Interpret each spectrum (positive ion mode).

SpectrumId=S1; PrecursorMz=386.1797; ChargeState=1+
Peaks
180.138 -> I=100 "C9H19NNaO+"
210.149 -> I=52 "C10H21NNaO2+"
217.032 -> I=49 "C6H10NaO7+"
199.022 -> I=40 "C6H8NaO6+"
386.180 -> I=39 "C16H29NNaO8+ precursor"
209.115 -> I=23 "C10H18NaO3+"
181.140 -> I=13
113.134 -> I=6 "C8H17+"
211.144 -> I=6
181.014 -> I=6 "C8H5O5+"
167.010 -> I=4
END
Ion C16H29NNaO8+, likely [M+Na]+ of C16H29NO8; structure open. Confidence 0.97. RT 3.6 min.

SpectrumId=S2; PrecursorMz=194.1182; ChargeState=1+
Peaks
121.029 -> I=100 "C7H5O2+ (loss of C4H11N)"
140.046 -> I=79
135.044 -> I=23
93.034 -> I=20 "C6H5O+"
111.045 -> I=16 "C6H7O2+ (loss of C5H9N)"
107.049 -> I=10 "C7H7O+ (loss of C4H9NO)"
122.035 -> I=7
65.030 -> I=5
182.044 -> I=5
136.923 -> I=5
END
Ion formula C11H16NO2+; adduct and structure open. Confidence 1.00. RT 0.9 min.

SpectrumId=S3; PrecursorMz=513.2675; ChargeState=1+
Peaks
337.236 -> I=100 "C18H34NaO4+"
283.241 -> I=21
338.241 -> I=17
199.025 -> I=13 "C8H7O6+"
301.257 -> I=9
513.265 -> I=6 "C24H42NaO10+ precursor"
163.003 -> I=6
END
Ion C24H42NaO10+, likely [M+Na]+ of C24H42O10; structure open. Likely class: Fatty Acyls. Confidence 0.97. RT 5.2 min.
Possible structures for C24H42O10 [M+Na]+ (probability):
  12-O-Glucuronoside-13-hydroxyoctadec-9Z-enoate, CCCCCC(OC1OC(C(=O)O)C(O)C(O)C1O)C(O)CC=CCCCCCCCC(=O)O (0.08)
  10-Hydroxy-octadec-12Z-enoate-9-glucuronide, CCCCCC=CCC(O)C(CCCCCCCC(=O)O)OC1OC(C(=O)O)C(O)C(O)C1O (0.07)
  9-Hydroxy-10-O-glucuronoside-12Z-octadecenoate, CCCCCC=CCC(OC1OC(C(=O)O)C(O)C(O)C1O)C(O)CCCCCCCC(=O)O (0.07)
  12-Hydroxy-13-O-glucuronoside-octadec-9Z-enoate, CCCCCC(O)C(CC=CCCCCCCCC(=O)O)OC1OC(C(=O)O)C(O)C(O)C1O (0.04)
  not listed (0.74)

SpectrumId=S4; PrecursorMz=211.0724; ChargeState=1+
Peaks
165.068 -> I=100 "C8H9N2O2+ (loss of CH2O2)"
146.061 -> I=30
170.081 -> I=18
120.047 -> I=17
118.066 -> I=16 "C8H8N+ (loss of CH3NO4)"
150.046 -> I=12
141.044 -> I=11 "C6H7NO3+•"
138.055 -> I=10 "C7H8NO2+ (loss of C2H3NO2)"
108.044 -> I=9 "C6H6NO+"
147.065 -> I=8
211.071 -> I=8 "C9H11N2O4+ precursor"
84.960 -> I=7
166.071 -> I=7
110.061 -> I=6 "C6H8NO+"
91.057 -> I=5
137.073 -> I=5 "C7H9N2O+ (loss of C2H2O3)"
139.001 -> I=5
94.065 -> I=5 "C6H8N+"
137.028 -> I=4
174.057 -> I=4
128.051 -> I=4
136.077 -> I=3
END
Ion C9H11N2O4+, likely [M+H]+ of C9H10N2O4; structure open. Likely class: Carboxylic acids and derivatives. Confidence 0.99. RT 0.5 min.
Possible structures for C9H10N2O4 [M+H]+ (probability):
  2-[(1-methyl-6-oxopyridine-3-carbonyl)amino]acetic acid, Cn1cc(C(=O)NCC(=O)O)ccc1=O (0.48)
  not listed (0.52)

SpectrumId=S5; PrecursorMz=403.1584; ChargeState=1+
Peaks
227.127 -> I=100 "C10H20NaO4+"
228.130 -> I=20
403.155 -> I=11
229.133 -> I=4
229.085 -> I=3
END
Ion formula C16H28NaO10+; adduct and structure open. Confidence 0.95. RT 3.3 min.

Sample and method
Source: Homo sapiens
Mass spectrometer: maXis
Preparation in this study: Swabs extracted in 90% ethanol; samples injected in 50% MeOH with 1 uM sulfadimethoxine; C18 reversed-phase UHPLC on a Bruker maXis Impact, positive mode MS/MS.
Material: urine
Method: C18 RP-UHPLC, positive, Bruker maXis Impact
Clinical group: pregnant
Treatment: before probiotic supplement
Study: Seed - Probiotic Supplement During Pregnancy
